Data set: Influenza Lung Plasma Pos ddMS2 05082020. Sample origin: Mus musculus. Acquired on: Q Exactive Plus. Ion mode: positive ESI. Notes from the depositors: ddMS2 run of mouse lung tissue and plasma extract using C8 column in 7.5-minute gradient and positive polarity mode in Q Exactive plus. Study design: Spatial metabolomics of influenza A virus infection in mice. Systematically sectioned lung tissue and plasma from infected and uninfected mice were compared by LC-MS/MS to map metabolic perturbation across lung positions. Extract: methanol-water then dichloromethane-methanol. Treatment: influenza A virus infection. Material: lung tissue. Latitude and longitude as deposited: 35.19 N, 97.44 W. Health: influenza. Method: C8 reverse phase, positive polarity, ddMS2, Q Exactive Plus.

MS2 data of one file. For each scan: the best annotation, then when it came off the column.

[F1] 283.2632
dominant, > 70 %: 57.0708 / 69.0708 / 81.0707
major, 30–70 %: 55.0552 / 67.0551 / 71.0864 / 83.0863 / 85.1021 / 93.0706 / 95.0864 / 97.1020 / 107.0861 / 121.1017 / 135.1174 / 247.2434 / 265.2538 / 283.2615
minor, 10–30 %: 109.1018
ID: [M+H]+ of FA 18:1, C18H34O2; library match, given at the level the spectrum supports. The chain is known only by its carbons and double bonds. Retention time: 1.3 min.
Assigned peaks: 55.0552: C4H7+; 57.0708: C4H9+; 67.0551: C5H7+; 69.0708: C5H9+; 71.0864: C5H11+; 81.0707: C6H9+; 83.0863: C6H11+; 85.1021: C6H13+ (loss of C12H22O2); 93.0706: C7H9+ (loss of C11H26O2); 95.0864: C7H11+ (loss of C11H24O2); 97.1020: C7H13+ (loss of C11H22O2); 107.0861: C8H11+ (loss of C10H24O2); 109.1018: C8H13+ (loss of C10H22O2); 121.1017: C9H13+ (loss of C9H22O2); 135.1174: C10H15+ (loss of C8H20O2); 247.2434: C18H31+ (loss of 2 H2O); 265.2538: C18H33O+ (loss of H2O); 283.2615: C18H35O2+ precursor

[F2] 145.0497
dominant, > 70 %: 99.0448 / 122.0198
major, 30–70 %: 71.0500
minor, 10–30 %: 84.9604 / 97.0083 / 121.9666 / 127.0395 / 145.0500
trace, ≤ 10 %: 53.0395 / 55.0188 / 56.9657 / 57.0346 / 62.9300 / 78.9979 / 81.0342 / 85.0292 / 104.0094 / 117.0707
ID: The ion is C6H9O4+. Retention time: 1.3 min.
Assigned peaks: 53.0395: C4H5+ (loss of C2H4O4); 55.0188: C3H3O+ (loss of C3H6O3); 57.0346: C3H5O+ (loss of C3H4O3); 71.0500: C4H7O+ (loss of C2H2O3); 81.0342: C5H5O+ (loss of CH2O2 + H2O); 85.0292: C4H5O2+ (loss of C2H4O2); 99.0448: C5H7O2+ (loss of CH2O2); 127.0395: C6H7O3+ (loss of H2O); 145.0500: C6H9O4+ precursor

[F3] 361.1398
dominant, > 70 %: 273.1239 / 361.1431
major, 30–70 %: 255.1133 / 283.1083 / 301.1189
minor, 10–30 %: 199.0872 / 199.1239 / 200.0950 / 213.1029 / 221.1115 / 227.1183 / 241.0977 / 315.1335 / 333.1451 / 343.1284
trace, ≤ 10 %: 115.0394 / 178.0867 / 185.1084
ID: C18H21N2O6+; most likely C18H20N2O6 as [M+H]+. No structure assigned. Retention time: 2.4 min.
Structure candidates for C18H20N2O6 [M+H]+, most likely first: 0.09 CC1=C(CCC(=O)O)C(=Cc2[nH]c(C=O)c(C)c2CCC(=O)O)NC1=O (in silico); 0.03 Cc1c(-c2[nH]c(C=O)c(CCC(=O)O)c2C)[nH]c(C=O)c1CCC(=O)O (in silico); 0.03 Cc1c(C=O)[nH]c(-c2[nH]c(C=O)c(C)c2CCC(=O)O)c1CCC(=O)O (in silico); 0.85 other
Assigned peaks: 115.0394: C5H7O3+; 178.0867: C10H12NO2+ (loss of C8H9NO4); 185.1084: C12H13N2+ (loss of C6H8O6); 199.0872: C12H11N2O+ (loss of C6H10O5); 199.1239: C13H15N2+ (loss of C5H6O6); 200.0950: C12H12N2O+•; 213.1029: C13H13N2O+ (loss of C5H8O5); 227.1183: C14H15N2O+ (loss of C4H6O5); 241.0977: C14H13N2O2+ (loss of C4H8O4); 255.1133: C15H15N2O2+ (loss of C3H6O4); 273.1239: C15H17N2O3+ (loss of C3H4O3); 283.1083: C16H15N2O3+ (loss of C2H6O3); 301.1189: C16H17N2O4+ (loss of C2H4O2); 333.1451: C17H21N2O5+ (loss of CO); 361.1431: C18H21N2O6+ precursor

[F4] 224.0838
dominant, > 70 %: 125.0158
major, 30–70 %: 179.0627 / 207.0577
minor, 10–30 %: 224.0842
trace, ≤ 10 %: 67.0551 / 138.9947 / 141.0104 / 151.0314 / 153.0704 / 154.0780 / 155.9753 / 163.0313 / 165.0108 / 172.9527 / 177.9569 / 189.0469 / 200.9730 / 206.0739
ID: The ion is C12H15ClNO+. Likely class: Benzene and substituted derivatives. Retention time: 1.7 min.
Assigned peaks: 67.0551: C5H7+ (loss of C7H8ClNO); 125.0158: C7H6Cl+ (loss of C5H9NO); 151.0314: C9H8Cl+ (loss of C3H7NO); 163.0313: C10H8Cl+ (loss of C2H7NO); 165.0108: C9H6ClO+ (loss of C3H9N); 179.0627: C11H12Cl+ (loss of CH3NO); 189.0469: C12H10Cl+ (loss of H2O + NH3); 206.0739: C12H13ClN+ (loss of H2O); 207.0577: C12H12ClO+ (loss of NH3); 224.0842: C12H15ClNO+ precursor

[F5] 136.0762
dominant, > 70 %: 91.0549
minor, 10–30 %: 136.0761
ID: The ion is C8H10NO+. Likely class: Benzene and substituted derivatives. Retention time: 2.1 min.
Assigned peaks: 91.0549: C7H7+ (loss of CH3NO); 136.0761: C8H10NO+ precursor

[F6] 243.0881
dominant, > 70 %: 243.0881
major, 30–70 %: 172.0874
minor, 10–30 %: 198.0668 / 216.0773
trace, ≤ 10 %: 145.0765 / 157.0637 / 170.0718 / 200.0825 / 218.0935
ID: C12H10N4O2, seen as [M+H]+. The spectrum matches lumichrome, Cc1cc2nc3[nH]c(=O)[nH]c(=O)c3nc2cc1C (MSI level 2). No standard was run, so an isomer is possible. Retention time: 2.4 min.
Assigned peaks: 145.0765: C9H9N2+ (loss of C3H2N2O2); 170.0718: C10H8N3+ (loss of C2H3NO2); 172.0874: C10H10N3+ (loss of C2HNO2); 198.0668: C11H8N3O+ (loss of CH3NO); 200.0825: C11H10N3O+ (loss of HNCO); 216.0773: C11H10N3O2+ (loss of HCN); 243.0881: C12H11N4O2+ precursor

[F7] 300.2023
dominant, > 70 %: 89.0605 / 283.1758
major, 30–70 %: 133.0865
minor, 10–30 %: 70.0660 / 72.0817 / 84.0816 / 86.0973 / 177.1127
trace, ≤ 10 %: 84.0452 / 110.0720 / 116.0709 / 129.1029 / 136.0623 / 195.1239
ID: The ion is C12H30NO7+. Likely class: Organooxygen compounds. Retention time: 2.1 min.
Assigned peaks: 89.0605: C4H9O2+; 133.0865: C6H13O3+ (loss of C6H17NO4); 283.1758: C12H27O7+ (loss of NH3)

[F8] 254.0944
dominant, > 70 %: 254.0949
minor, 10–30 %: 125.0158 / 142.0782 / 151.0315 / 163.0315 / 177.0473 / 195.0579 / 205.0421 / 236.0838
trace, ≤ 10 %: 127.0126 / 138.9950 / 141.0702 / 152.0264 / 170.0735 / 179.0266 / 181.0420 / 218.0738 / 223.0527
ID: C13H17ClNO2+; most likely C13H16ClNO2 as [M+H]+. No structure assigned. Retention time: 1.3 min.
Structure candidates for C13H16ClNO2 [M+H]+, most likely first: 0.29 Cyclohexanone, 2-(2-chlorophenyl)-6-hydroxy-2-(methylamino), CNC1(c2ccccc2Cl)CCCC(O)C1=O; 0.18 CNC1(c2ccccc2Cl)CCC(O)CC1=O; 0.13 4-Hydroxyketamine, CNC1(c2ccccc2Cl)CC(O)CCC1=O; 0.40 other
Assigned peaks: 125.0158: C7H6Cl+ (loss of C6H11NO2); 138.9950: C7H4ClO+ (loss of C6H13NO); 141.0702: C11H9+ (loss of C2H8ClNO2); 142.0782: C11H10+•; 151.0315: C9H8Cl+ (loss of C4H9NO2); 152.0264: C8H7ClN+ (loss of C5H10O2); 163.0315: C10H8Cl+ (loss of C3H9NO2); 170.0735: C9H13ClN+ (loss of C4H4O2); 177.0473: C11H10Cl+ (loss of C2H7NO2); 179.0266: C10H8ClO+ (loss of C3H9NO); 181.0420: C10H10ClO+ (loss of C3H7NO); 195.0579: C11H12ClO+ (loss of C2H5NO); 205.0421: C12H10ClO+ (loss of CH7NO); 218.0738: C13H13ClN+ (loss of 2 H2O); 223.0527: C12H12ClO2+ (loss of CH5N); 254.0949: C13H17ClNO2+ precursor

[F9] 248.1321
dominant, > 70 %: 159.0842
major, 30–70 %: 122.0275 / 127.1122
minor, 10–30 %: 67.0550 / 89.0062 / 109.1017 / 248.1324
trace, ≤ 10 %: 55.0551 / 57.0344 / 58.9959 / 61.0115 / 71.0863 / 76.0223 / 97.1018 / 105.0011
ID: C11H22NO3S+; most likely C11H21NO3S as [M+H]+. No structure assigned. Likely class: Carboxylic acids and derivatives. Retention time: 2.4 min.
Structure candidates for C11H21NO3S [M+H]+, most likely first: 0.16 CCCCCC(=O)CCSCC(N)C(=O)O (in silico); 0.84 other
Assigned peaks: 55.0551: C4H7+ (loss of C7H15NO3S); 57.0344: C3H5O+ (loss of C8H17NO2S); 67.0550: C5H7+ (loss of C6H15NO3S); 71.0863: C5H11+ (loss of C6H11NO3S); 76.0223: C2H6NS+ (loss of C9H16O3); 89.0062: C3H5OS+ (loss of C8H17NO2); 97.1018: C7H13+ (loss of C4H9NO3S); 105.0011: C3H5O2S+ (loss of C8H17NO); 109.1017: C8H13+ (loss of C3H9NO3S); 122.0275: C3H8NO2S+ (loss of C8H14O); 127.1122: C8H15O+ (loss of C3H7NO2S); 159.0842: C8H15OS+ (loss of C3H7NO2); 248.1324: C11H22NO3S+ precursor

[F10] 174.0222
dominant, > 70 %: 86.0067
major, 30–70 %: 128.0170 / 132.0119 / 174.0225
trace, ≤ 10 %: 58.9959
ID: C6H8NO3S+; most likely C6H7NO3S as [M+H]+. No structure assigned. Retention time: 1.4 min.
Structure candidates for C6H7NO3S [M+H]+, most likely first: 0.21 CC(=O)C1=NC(C(=O)O)CS1 (in silico); 0.07 7-oxo-4-thia-1-azabicyclo[3.2.0]heptane-2-carboxylic acid, O=C(O)C1CSC2CC(=O)N21; 0.72 other
Assigned peaks: 58.9959: C2H3S+ (loss of C4H5NO3); 86.0067: C3H4NS+ (loss of C3H4O3); 128.0170: C5H6NOS+ (loss of CH2O2); 132.0119: C4H6NO2S+ (loss of C2H2O); 174.0225: C6H8NO3S+ precursor

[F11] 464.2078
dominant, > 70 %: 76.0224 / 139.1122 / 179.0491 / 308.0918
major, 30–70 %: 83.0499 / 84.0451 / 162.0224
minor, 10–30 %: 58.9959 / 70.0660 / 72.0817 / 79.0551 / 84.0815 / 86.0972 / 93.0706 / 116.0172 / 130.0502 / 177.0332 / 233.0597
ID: [M+H]+ of C19H33N3O8S. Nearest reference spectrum 4-hydroxynonenal glutathione, CCCCCC(O)C(CC=O)SCC(NC(=O)CCC(N)C(=O)O)C(=O)NCC(=O)O; the fit is partial, so an isomer is as likely. Belongs to Organic acids and derivatives > Carboxylic acids and derivatives. Retention time: 2.3 min.
Assigned peaks: 76.0224: C2H6NS+; 83.0499: C5H7O+; 84.0451: C4H6NO+; 84.0815: C5H10N+; 86.0972: C5H12N+; 116.0172: C4H6NOS+; 130.0502: C5H8NO3+; 139.1122: C9H15O+; 162.0224: C5H8NO3S+; 179.0491: C5H11N2O3S+; 308.0918: C10H18N3O6S+ (loss of C9H16O2)

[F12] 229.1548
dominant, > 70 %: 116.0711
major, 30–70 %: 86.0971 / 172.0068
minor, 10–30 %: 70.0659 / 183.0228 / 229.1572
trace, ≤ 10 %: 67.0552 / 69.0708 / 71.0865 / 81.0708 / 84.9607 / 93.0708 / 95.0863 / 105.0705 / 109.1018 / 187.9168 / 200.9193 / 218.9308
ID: C11H21N2O3+; most likely C11H20N2O3 as [M+H]+. No structure assigned. Likely class: Carboxylic acids and derivatives. Retention time: 2.0 min.
Structure candidates for C11H20N2O3 [M+H]+, most likely first: 0.27 H-Ile-Pro-OH, CCC(C)C(N)C(=O)N1CCCC1C(=O)O; 0.12 Leucylproline, CC(C)CC(N)C(=O)N1CCCC1C(=O)O; 0.61 other
Assigned peaks: 67.0552: C5H7+ (loss of C6H14N2O3); 69.0708: C5H9+ (loss of C6H12N2O3); 70.0659: C4H8N+ (loss of C7H13NO3); 81.0708: C6H9+ (loss of C5H12N2O3); 86.0971: C5H12N+ (loss of C6H9NO3); 93.0708: C7H9+ (loss of C4H12N2O3); 95.0863: C7H11+ (loss of C4H10N2O3); 105.0705: C8H9+ (loss of C3H12N2O3); 109.1018: C8H13+ (loss of C3H8N2O3); 116.0711: C5H10NO2+ (loss of C6H11NO); 229.1572: C11H21N2O3+ precursor

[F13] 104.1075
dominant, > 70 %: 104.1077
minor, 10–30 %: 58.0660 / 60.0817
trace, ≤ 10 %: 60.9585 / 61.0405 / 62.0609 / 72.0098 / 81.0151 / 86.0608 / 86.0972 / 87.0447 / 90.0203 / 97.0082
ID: The ion is C5H14NO+. Retention time: 1.2 min.
Assigned peaks: 58.0660: C3H8N+ (loss of C2H6O); 60.0817: C3H10N+ (loss of C2H4O); 62.0609: C2H8NO+ (loss of C3H6); 86.0972: C5H12N+ (loss of H2O); 104.1077: C5H14NO+ precursor

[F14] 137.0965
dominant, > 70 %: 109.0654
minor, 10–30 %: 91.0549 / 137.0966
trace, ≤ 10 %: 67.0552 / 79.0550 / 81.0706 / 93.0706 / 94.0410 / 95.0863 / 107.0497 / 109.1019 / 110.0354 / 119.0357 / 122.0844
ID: The ion is C9H13O+. Retention time: 2.4 min.
Assigned peaks: 67.0552: C5H7+ (loss of C4H6O); 81.0706: C6H9+ (loss of C3H4O); 91.0549: C7H7+ (loss of C2H6O); 95.0863: C7H11+ (loss of C2H2O); 109.0654: C7H9O+ (loss of C2H4); 137.0966: C9H13O+ precursor

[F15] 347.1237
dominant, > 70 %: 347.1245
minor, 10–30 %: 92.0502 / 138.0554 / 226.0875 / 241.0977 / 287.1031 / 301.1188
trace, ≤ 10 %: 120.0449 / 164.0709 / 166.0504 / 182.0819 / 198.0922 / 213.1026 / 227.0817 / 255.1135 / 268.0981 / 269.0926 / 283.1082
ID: C17H19N2O6+; most likely C17H18N2O6 as [M+H]+. No structure assigned. Retention time: 2.3 min.
Assigned peaks: 92.0502: C6H6N+; 120.0449: C7H6NO+; 138.0554: C7H8NO2+; 164.0709: C9H10NO2+ (loss of C8H9NO4); 166.0504: C8H8NO3+ (loss of C9H11NO3); 182.0819: C9H12NO3+ (loss of C8H7NO3); 198.0922: C13H12NO+ (loss of C4H7NO5); 213.1026: C13H13N2O+ (loss of C4H6O5); 226.0875: C14H12NO2+ (loss of C3H7NO4); 241.0977: C14H13N2O2+ (loss of C3H6O4); 255.1135: C15H15N2O2+ (loss of C2H4O4); 268.0981: C16H14NO3+ (loss of CH5NO3); 269.0926: C15H13N2O3+ (loss of C2H6O3); 283.1082: C16H15N2O3+ (loss of CH2O2 + H2O); 287.1031: C15H15N2O4+ (loss of C2H4O2); 301.1188: C16H17N2O4+ (loss of CH2O2); 347.1245: C17H19N2O6+ precursor

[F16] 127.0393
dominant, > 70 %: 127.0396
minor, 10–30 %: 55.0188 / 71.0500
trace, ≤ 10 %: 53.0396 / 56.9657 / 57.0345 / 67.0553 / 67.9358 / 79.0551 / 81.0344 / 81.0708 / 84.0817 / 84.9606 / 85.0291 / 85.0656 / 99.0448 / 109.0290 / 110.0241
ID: The ion is C6H7O3+. Retention time: 1.3 min.
Assigned peaks: 53.0396: C4H5+ (loss of C2H2O3); 55.0188: C3H3O+ (loss of C3H4O2); 57.0345: C3H5O+ (loss of C3H2O2); 71.0500: C4H7O+ (loss of C2O2); 81.0344: C5H5O+ (loss of CH2O2); 85.0291: C4H5O2+ (loss of C2H2O); 99.0448: C5H7O2+ (loss of CO); 109.0290: C6H5O2+ (loss of H2O); 127.0396: C6H7O3+ precursor

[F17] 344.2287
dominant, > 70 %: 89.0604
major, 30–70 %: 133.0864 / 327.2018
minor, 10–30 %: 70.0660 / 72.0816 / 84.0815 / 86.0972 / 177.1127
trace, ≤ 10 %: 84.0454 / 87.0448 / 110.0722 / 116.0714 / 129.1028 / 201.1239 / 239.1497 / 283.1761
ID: [M+NH4]+ of C14H30O8: heptaethylene glycol, OCCOCCOCCOCCOCCOCCOCCO. Likely class: Organooxygen compounds. Retention time: 2.2 min.
Structure candidates for C14H30O8 [M+NH4]+, most likely first: 0.92 heptaethylene glycol, OCCOCCOCCOCCOCCOCCOCCO; 0.08 other
Assigned peaks: 89.0604: C4H9O2+ from *CCOCCO; 133.0864: C6H13O3+ from *CCOCCOCCO; 177.1127: C8H17O4+ from *CCOCCOCCOCCO; 239.1497: C10H23O6+ from *OCCOCCOCCOCCOCCO; 327.2018: C14H31O8+ (loss of NH3)

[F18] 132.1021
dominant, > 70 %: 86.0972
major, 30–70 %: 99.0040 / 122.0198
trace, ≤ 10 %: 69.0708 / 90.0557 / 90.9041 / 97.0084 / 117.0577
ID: C6H14NO2+; most likely C6H13NO2 as [M+H]+. No structure assigned. Retention time: 1.3 min.
Structure candidates for C6H13NO2 [M+H]+, most likely first: 0.25 Leucine, CC(C)CC(N)C(=O)O; 0.13 Isoleucine, CCC(C)C(N)C(=O)O; 0.03 Norleucine, CCCCC(N)C(=O)O; 0.59 other
Assigned peaks: 69.0708: C5H9+ (loss of CH5NO2); 86.0972: C5H12N+ (loss of CH2O2); 90.0557: C3H8NO2+ (loss of C3H6)

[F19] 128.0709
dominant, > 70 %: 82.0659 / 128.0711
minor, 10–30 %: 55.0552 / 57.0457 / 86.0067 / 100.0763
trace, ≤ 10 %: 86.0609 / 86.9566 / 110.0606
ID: The ion is C6H10NO2+. Retention time: 1.3 min.
Assigned peaks: 55.0552: C4H7+ (loss of C2H3NO2); 82.0659: C5H8N+ (loss of CH2O2); 86.0609: C4H8NO+ (loss of C2H2O); 100.0763: C5H10NO+ (loss of CO); 110.0606: C6H8NO+ (loss of H2O); 128.0711: C6H10NO2+ precursor

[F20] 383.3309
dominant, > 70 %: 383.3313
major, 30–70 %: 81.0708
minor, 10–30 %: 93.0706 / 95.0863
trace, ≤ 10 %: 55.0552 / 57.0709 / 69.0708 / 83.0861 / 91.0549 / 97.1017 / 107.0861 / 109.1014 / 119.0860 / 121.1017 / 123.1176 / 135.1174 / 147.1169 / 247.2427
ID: The ion is C27H43O+. Likely class: Steroids and steroid derivatives. Retention time: 1.5 min.
Structure candidates for C27H42O [M+H]+, most likely first: 0.15 CC(C)CCCC(C)C1CCC2C3CCC4=CC(=O)C=CC4(C)C3CCC12C; 0.11 3,5-cholestadien-7-one, CC(C)CCCC(C)C1CCC2C3C(=O)C=C4C=CCCC4(C)C3CCC12C; 0.74 other
Assigned peaks: 55.0552: C4H7+; 57.0709: C4H9+; 69.0708: C5H9+; 81.0708: C6H9+; 83.0861: C6H11+; 91.0549: C7H7+; 93.0706: C7H9+; 95.0863: C7H11+; 97.1017: C7H13+; 107.0861: C8H11+; 109.1014: C8H13+; 119.0860: C9H11+; 121.1017: C9H13+; 123.1176: C9H15+; 135.1174: C10H15+; 147.1169: C11H15+; 247.2427: C18H31+ (loss of C9H12O); 383.3313: C27H43O+ precursor

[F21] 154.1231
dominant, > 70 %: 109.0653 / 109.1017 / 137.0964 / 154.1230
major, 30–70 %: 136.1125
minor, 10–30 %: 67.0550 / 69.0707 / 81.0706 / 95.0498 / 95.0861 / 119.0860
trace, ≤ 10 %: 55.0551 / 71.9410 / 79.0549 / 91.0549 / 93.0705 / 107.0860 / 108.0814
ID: The ion is C9H16NO+. Retention time: 2.4 min.
Assigned peaks: 55.0551: C4H7+ (loss of C5H9NO); 67.0550: C5H7+ (loss of C4H9NO); 69.0707: C5H9+ (loss of C4H7NO); 81.0706: C6H9+ (loss of C3H7NO); 91.0549: C7H7+ (loss of C2H9NO); 93.0705: C7H9+ (loss of C2H7NO); 95.0498: C6H7O+ (loss of C3H9N); 95.0861: C7H11+ (loss of C2H5NO); 107.0860: C8H11+ (loss of CH5NO); 108.0814: C7H10N+ (loss of C2H6O); 109.0653: C7H9O+ (loss of C2H7N); 109.1017: C8H13+ (loss of CH3NO); 119.0860: C9H11+ (loss of H2O + NH3); 136.1125: C9H14N+ (loss of H2O); 137.0964: C9H13O+ (loss of NH3); 154.1230: C9H16NO+ precursor

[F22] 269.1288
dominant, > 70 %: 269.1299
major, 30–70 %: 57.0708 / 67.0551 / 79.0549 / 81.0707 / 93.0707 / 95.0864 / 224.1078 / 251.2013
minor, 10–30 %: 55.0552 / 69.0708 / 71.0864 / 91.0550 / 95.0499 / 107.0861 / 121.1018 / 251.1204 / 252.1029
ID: Best formula C16H16N2O2 as [M+H]+; not identified further. Retention time: 2.3 min.
Assigned peaks: 55.0552: C4H7+; 57.0708: C4H9+; 67.0551: C5H7+; 69.0708: C5H9+; 71.0864: C5H11+ (loss of C11H6N2O2); 79.0549: C6H7+ (loss of C10H10N2O2); 81.0707: C6H9+ (loss of C10H8N2O2); 91.0550: C7H7+ (loss of C9H10N2O2); 93.0707: C7H9+ (loss of C9H8N2O2); 95.0499: C6H7O+ (loss of C10H10N2O); 95.0864: C7H11+ (loss of C9H6N2O2); 107.0861: C8H11+ (loss of C8H6N2O2); 121.1018: C9H13+ (loss of C7H4N2O2); 224.1078: C15H14NO+ (loss of CH3NO); 251.1204: C16H15N2O+ (loss of H2O); 252.1029: C16H14NO2+ (loss of NH3); 269.1299: C16H17N2O2+ precursor

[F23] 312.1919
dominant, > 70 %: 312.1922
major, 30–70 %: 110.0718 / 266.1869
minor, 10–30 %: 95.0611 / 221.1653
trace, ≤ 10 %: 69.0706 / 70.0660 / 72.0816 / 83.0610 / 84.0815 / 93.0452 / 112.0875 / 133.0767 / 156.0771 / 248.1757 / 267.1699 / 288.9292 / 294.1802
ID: C15H26N3O4+; most likely C15H25N3O4 as [M+H]+. No structure assigned. Likely class: Carboxylic acids and derivatives. Retention time: 2.0 min.
Structure candidates for C15H25N3O4 [M+H]+, most likely first: 0.29 CCCCCC1OC(O)CC1n1cnc(CC(N)C(=O)O)c1; 0.04 O=C(CCCCCCCCO)NC(Cc1cnc[nH]1)C(=O)O (in silico); 0.67 other
Assigned peaks: 69.0706: C5H9+; 70.0660: C4H8N+; 72.0816: C4H10N+; 83.0610: C4H7N2+; 84.0815: C5H10N+; 93.0452: C5H5N2+; 95.0611: C5H7N2+; 110.0718: C5H8N3+; 112.0875: C5H10N3+; 133.0767: C8H9N2+ (loss of C7H17NO4); 156.0771: C6H10N3O2+ (loss of C9H16O2); 221.1653: C13H21N2O+ (loss of C2H5NO3); 266.1869: C14H24N3O2+ (loss of CH2O2); 312.1922: C15H26N3O4+ precursor

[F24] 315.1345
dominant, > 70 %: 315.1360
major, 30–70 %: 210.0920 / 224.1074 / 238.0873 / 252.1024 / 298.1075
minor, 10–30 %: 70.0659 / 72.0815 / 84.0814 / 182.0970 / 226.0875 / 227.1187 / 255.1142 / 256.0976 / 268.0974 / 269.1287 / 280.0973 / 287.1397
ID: C17H19N2O4+; most likely C17H18N2O4 as [M+H]+. No structure assigned. Retention time: 2.1 min.
Assigned peaks: 70.0659: C4H8N+; 72.0815: C4H10N+; 84.0814: C5H10N+; 182.0970: C13H12N+ (loss of C4H7NO4); 210.0920: C14H12NO+ (loss of C3H7NO3); 224.1074: C15H14NO+ (loss of C2H5NO3); 226.0875: C14H12NO2+ (loss of C3H7NO2); 227.1187: C14H15N2O+ (loss of C3H4O3); 238.0873: C15H12NO2+ (loss of C2H7NO2); 252.1024: C16H14NO2+ (loss of CH5NO2); 255.1142: C15H15N2O2+ (loss of C2H4O2); 256.0976: C15H14NO3+ (loss of C2H5NO); 268.0974: C16H14NO3+ (loss of CH5NO); 280.0973: C17H14NO3+ (loss of H2O + NH3); 287.1397: C16H19N2O3+ (loss of CO); 315.1360: C17H19N2O4+ precursor

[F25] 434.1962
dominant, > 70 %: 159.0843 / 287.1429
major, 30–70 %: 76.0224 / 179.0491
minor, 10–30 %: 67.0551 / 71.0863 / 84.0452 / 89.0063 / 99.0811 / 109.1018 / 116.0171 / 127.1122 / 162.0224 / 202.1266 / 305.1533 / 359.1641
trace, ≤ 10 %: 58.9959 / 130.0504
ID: C18H32N3O7S+; most likely C18H31N3O7S as [M+H]+. No structure assigned. Likely class: Carboxylic acids and derivatives. Retention time: 2.4 min.
Structure candidates for C18H31N3O7S [M+H]+, most likely first: 0.21 CCCCCC(=O)CCSCC(NC(=O)CCC(N)C(=O)O)C(=O)NCC(=O)O (in silico); 0.79 other
Assigned peaks: 58.9959: C2H3S+; 67.0551: C5H7+; 71.0863: C5H11+; 76.0224: C2H6NS+; 84.0452: C4H6NO+; 89.0063: C3H5OS+; 99.0811: C6H11O+; 109.1018: C8H13+; 116.0171: C4H6NOS+; 127.1122: C8H15O+; 130.0504: C5H8NO3+; 159.0843: C8H15OS+; 162.0224: C5H8NO3S+; 179.0491: C5H11N2O3S+; 202.1266: C10H20NOS+; 287.1429: C13H23N2O3S+ (loss of C5H9NO4); 359.1641: C16H27N2O5S+ (loss of C2H5NO2)

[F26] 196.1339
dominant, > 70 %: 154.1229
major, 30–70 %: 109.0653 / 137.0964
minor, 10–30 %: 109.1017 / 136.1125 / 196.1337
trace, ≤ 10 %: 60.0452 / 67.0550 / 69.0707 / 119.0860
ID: The ion is C11H18NO2+. Retention time: 2.4 min.
Assigned peaks: 60.0452: C2H6NO+ (loss of C9H12O); 67.0550: C5H7+ (loss of C6H11NO2); 109.0653: C7H9O+ (loss of C4H9NO); 109.1017: C8H13+ (loss of C3H5NO2); 119.0860: C9H11+ (loss of C2H7NO2); 136.1125: C9H14N+ (loss of C2H4O2); 137.0964: C9H13O+ (loss of C2H5NO); 154.1229: C9H16NO+ (loss of C2H2O); 196.1337: C11H18NO2+ precursor

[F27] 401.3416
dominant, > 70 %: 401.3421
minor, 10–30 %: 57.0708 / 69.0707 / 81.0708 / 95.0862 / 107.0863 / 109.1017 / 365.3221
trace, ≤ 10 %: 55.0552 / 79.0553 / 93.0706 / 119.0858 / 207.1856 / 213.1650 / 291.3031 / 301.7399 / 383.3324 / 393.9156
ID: The ion is C27H45O2+. Retention time: 1.1 min.
Assigned peaks: 55.0552: C4H7+; 57.0708: C4H9+; 69.0707: C5H9+; 79.0553: C6H7+; 81.0708: C6H9+; 93.0706: C7H9+; 95.0862: C7H11+; 107.0863: C8H11+; 109.1017: C8H13+; 119.0858: C9H11+; 213.1650: C16H21+ (loss of C11H24O2); 365.3221: C27H41+ (loss of 2 H2O); 383.3324: C27H43O+ (loss of H2O); 401.3421: C27H45O2+ precursor
